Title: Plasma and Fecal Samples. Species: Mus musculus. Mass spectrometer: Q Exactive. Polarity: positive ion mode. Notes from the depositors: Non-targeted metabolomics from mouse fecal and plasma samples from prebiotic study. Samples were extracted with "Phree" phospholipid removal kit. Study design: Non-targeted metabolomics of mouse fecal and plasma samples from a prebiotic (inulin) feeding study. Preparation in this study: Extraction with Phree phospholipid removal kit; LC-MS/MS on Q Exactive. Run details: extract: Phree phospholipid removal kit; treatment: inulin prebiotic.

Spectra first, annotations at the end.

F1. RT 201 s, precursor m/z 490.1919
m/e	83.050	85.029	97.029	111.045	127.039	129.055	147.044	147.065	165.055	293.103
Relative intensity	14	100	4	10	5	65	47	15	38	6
label	C5H7O+	C4H5O2+	C5H5O2+	C6H7O2+	C6H7O3+	C6H9O3+	-	C6H11O4+	C9H9O3+	-
F2. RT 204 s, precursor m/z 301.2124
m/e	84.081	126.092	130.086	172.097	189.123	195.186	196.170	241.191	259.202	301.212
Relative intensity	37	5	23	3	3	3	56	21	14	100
label	C5H10N+	C7H12NO+	C6H12NO2+	C8H14NO3+	-	-	C12H22NO+	C13H25N2O2+ loss of C2H4O2	C13H27N2O3+ loss of C2H2O	precursor
F3. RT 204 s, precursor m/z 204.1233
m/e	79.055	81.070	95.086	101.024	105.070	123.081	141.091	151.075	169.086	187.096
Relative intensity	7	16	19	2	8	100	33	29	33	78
label	C6H7+	C6H9+	C7H11+	-	C8H9+ loss of CH9NO4	C8H11O+ loss of CH7NO3	C8H13O2+ loss of CH5NO2	C9H11O2+ loss of 2 H2O + NH3	C9H13O3+ loss of H2O + NH3	C9H15O4+ loss of NH3
F4. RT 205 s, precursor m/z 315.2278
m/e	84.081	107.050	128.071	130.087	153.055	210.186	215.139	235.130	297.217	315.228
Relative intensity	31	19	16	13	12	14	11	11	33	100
label	C5H10N+	C7H7O+	C6H10NO2+	C6H12NO2+	C8H9O3+	C13H24NO+	C10H19N2O3+	-	C16H29N2O3+ loss of H2O	precursor
F5. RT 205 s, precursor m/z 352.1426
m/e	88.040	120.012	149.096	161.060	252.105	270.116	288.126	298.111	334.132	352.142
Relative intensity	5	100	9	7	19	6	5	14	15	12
label	C3H6NO2+	C3H6NO2S+	C10H13O+	C10H9O2+	C13H18NO2S+	C13H20NO3S+ loss of CH6O4	C13H22NO4S+ loss of CH2O2 + H2O	C14H20NO4S+ loss of 3 H2O	C14H24NO6S+ loss of H2O	precursor
F6. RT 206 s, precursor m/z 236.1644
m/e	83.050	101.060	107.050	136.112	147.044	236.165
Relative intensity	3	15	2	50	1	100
label	C5H7O+	C5H9O2+	-	C9H14N+	-	precursor
F7. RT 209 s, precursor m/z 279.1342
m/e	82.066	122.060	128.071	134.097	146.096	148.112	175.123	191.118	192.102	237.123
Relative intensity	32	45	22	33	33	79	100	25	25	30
label	C5H8N+	C7H8NO+	C6H10NO2+	C9H12N+	C10H12N+	C10H14N+	C11H15N2+	C11H15N2O+ loss of C3H4O3	C11H14NO2+ loss of C3H5NO2	C12H17N2O3+ loss of C2H2O
F8. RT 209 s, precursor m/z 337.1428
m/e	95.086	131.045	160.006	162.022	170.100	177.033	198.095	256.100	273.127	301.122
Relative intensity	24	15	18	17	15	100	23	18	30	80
label	C7H11+	C4H7N2O3+	C5H6NO3S+	C5H8NO3S+	C9H16NS+	-	C10H16NOS+	C12H18NO3S+ loss of CH7NO3	C12H21N2O3S+ loss of CH2O2 + H2O	C13H21N2O4S+ loss of 2 H2O
F9. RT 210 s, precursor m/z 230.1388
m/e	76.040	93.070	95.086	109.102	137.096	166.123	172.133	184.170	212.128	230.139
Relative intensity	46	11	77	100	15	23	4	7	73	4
label	C2H6NO2+	C7H9+	C7H11+	C8H13+	C9H13O+ loss of C2H7NO3	C10H16NO+ loss of CH2O2 + H2O	-	-	C11H18NO3+ loss of H2O	precursor
F10. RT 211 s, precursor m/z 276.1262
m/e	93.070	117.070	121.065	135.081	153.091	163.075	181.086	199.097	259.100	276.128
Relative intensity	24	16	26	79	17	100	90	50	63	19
label	C7H9+	C9H9+	C8H9O+	C9H11O+	C9H13O2+	C10H11O2+	C10H13O3+ loss of C2H9NOS	C10H15O4+ loss of C2H7NS	C12H19O4S+ loss of NH3	precursor
F11. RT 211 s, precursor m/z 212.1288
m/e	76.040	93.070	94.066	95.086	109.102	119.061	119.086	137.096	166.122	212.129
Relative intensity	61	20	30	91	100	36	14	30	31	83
label	C2H6NO2+	C7H9+	C6H8N+	C7H11+	C8H13+	-	C9H11+ loss of C2H7NO3	C9H13O+ loss of C2H5NO2	C10H16NO+ loss of CH2O2	precursor
F12. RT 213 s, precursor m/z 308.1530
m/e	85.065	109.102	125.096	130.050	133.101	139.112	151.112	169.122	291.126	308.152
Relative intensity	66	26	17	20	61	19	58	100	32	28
label	C5H9O+	C8H13+	C8H13O+	C5H8NO3+	C10H13+	C9H15O+	C10H15O+	C10H17O2+	C13H23O5S+ loss of NH3	precursor
F13. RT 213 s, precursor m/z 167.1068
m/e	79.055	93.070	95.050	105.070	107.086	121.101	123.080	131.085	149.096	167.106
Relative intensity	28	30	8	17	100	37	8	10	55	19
label	C6H7+ loss of C4H8O2	C7H9+ loss of C3H6O2	C6H7O+ loss of C4H8O	C8H9+ loss of C2H6O2	C8H11+ loss of C2H4O2	C9H13+ loss of CH2O2	C8H11O+ loss of C2H4O	C10H11+ loss of 2 H2O	C10H13O+ loss of H2O	precursor
F14. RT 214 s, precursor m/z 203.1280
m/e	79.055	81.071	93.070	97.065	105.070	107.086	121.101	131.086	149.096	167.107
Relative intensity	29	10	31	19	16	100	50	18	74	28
label	C6H7+	C6H9+	C7H9+	C6H9O+	C8H9+ loss of C2H10O4	C8H11+ loss of C2H8O4	C9H13+ loss of CH6O4	C10H11+ loss of H8O4	C10H13O+ loss of 3 H2O	C10H15O2+ loss of 2 H2O
F15. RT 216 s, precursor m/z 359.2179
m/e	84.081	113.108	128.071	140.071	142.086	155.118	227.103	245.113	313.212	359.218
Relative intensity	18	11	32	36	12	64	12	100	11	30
label	C5H10N+	C6H13N2+	C6H10NO2+	C7H10NO2+	C7H12NO2+	C8H15N2O+	C10H15N2O4+	C10H17N2O5+	C16H29N2O4+ loss of CH2O2	precursor
F16. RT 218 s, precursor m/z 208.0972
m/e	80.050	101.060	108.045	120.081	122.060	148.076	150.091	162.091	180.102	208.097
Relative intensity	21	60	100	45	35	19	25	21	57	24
label	C5H6N+	C5H9O2+	C6H6NO+	C8H10N+ loss of C3H4O3	C7H8NO+ loss of C4H6O2	C9H10NO+ loss of C2H4O2	C9H12NO+ loss of C2H2O2	C10H12NO+ loss of CH2O2	C10H14NO2+ loss of CO	precursor
F17. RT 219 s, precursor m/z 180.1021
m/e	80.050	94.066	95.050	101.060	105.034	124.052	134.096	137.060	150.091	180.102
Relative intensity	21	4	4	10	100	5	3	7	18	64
label	C5H6N+	C6H8N+ loss of C4H6O2	-	C5H9O2+ loss of C5H5N	C7H5O+ loss of C3H9NO	-	-	C8H9O2+ loss of C2H5N	C9H12NO+ loss of CH2O	precursor
F18. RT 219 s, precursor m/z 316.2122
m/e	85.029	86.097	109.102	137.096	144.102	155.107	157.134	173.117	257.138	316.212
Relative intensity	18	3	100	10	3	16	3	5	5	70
label	C4H5O2+	-	C8H13+	C9H13O+	-	C9H15O2+	-	C9H17O3+	C13H21O5+ loss of C3H9N	precursor
F19. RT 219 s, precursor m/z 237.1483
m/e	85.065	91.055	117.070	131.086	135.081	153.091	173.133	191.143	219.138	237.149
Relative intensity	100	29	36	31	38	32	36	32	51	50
label	C5H9O+	C7H7+	C9H9+	C10H11+	C9H11O+	C9H13O2+ loss of C5H8O	C13H17+ loss of CH2O2 + H2O	C13H19O+ loss of CH2O2	C14H19O2+ loss of H2O	precursor
F20. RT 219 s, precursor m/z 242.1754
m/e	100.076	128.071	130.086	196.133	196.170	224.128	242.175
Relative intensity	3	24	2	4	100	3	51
label	-	C6H10NO2+	-	-	C12H22NO+ loss of CH2O2	-	precursor

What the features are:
F1 (490.1919): Level 3: related to the [M+NH4]+ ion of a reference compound, COC(=O)c1ccccc1OC1OC(CO)C(O)C(O)C1OC1OC(C)C(O)C(O)C1O, with +C (+12.0000 Da). Formula C21H28O12, [M+NH4]+. Treat the relationship as a lead only.
F2 (301.2124): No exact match. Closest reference: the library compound, CCCNCCCCC(NC(C)=O)C(=O)O ([M+H]+ 231.1703), shifted by +70.0419 (+C4H6O). Ion C15H29N2O4+, neutral C15H28N2O4.
F3 (204.1233): Ion formula C9H18NO4+; adduct and structure open.
F4 (315.2278): Ion C16H31N2O4+, likely [M+H]+ of C16H30N2O4; structure open.
F5 (352.1426): Ion C14H26NO7S+, likely [M+H]+ of C14H25NO7S; structure open.
F6 (236.1644): Ion formula C14H22NO2+; adduct and structure open.
F7 (279.1342): Ion formula probably C14H19N2O4+.
F8 (337.1428): Ion C13H25N2O6S+, likely [M+H]+ of C13H24N2O6S; structure open. Likely class: Carboxylic acids and derivatives.
Structure candidates for C13H24N2O6S [M+H]+, most likely first: CCCCCC(O)C(SCC(N)C(=O)NCC(=O)O)C(=O)O (in silico): 13%; something else: 87%
F9 (230.1388): Ion C11H20NO4+, likely [M+H]+ of C11H19NO4; structure open. Likely class: Carboxylic acids and derivatives.
F10 (276.1262): Ion formula C12H22NO4S+; adduct and structure open.
F11 (212.1288): Ion formula probably C11H18NO3+. Another ion of the same compound would help confirm this. Co-elutes with F9, which gives this ion as a fragment: possibly formed in the source.
F12 (308.1530): Ion C13H26NO5S+, likely [M+H]+ of C13H25NO5S; structure open. Likely class: Carboxylic acids and derivatives.
F13 (167.1068): Ion formula C10H15O2+; adduct and structure open. Possibly an in-source product of F14.
F14 (203.1280): Ion C10H19O4+, likely [M+H]+ of C10H18O4; structure open.
F15 (359.2179): Ion C17H31N2O6+, likely [M+H]+ of C17H30N2O6; structure open. Likely class: Carboxylic acids and derivatives.
F16 (208.0972): Ion formula C11H14NO3+; adduct and structure open.
F17 (180.1021): Ion formula C10H14NO2+; adduct and structure open.
F18 (316.2122): Ion formula C16H30NO5+; adduct and structure open. Likely class: Fatty Acyls.
F19 (237.1483): Ion formula C14H21O3+; adduct and structure open.
F20 (242.1754): Ion C13H24NO3+, likely [M+H]+ of C13H23NO3; structure open. Likely class: Carboxylic acids and derivatives.
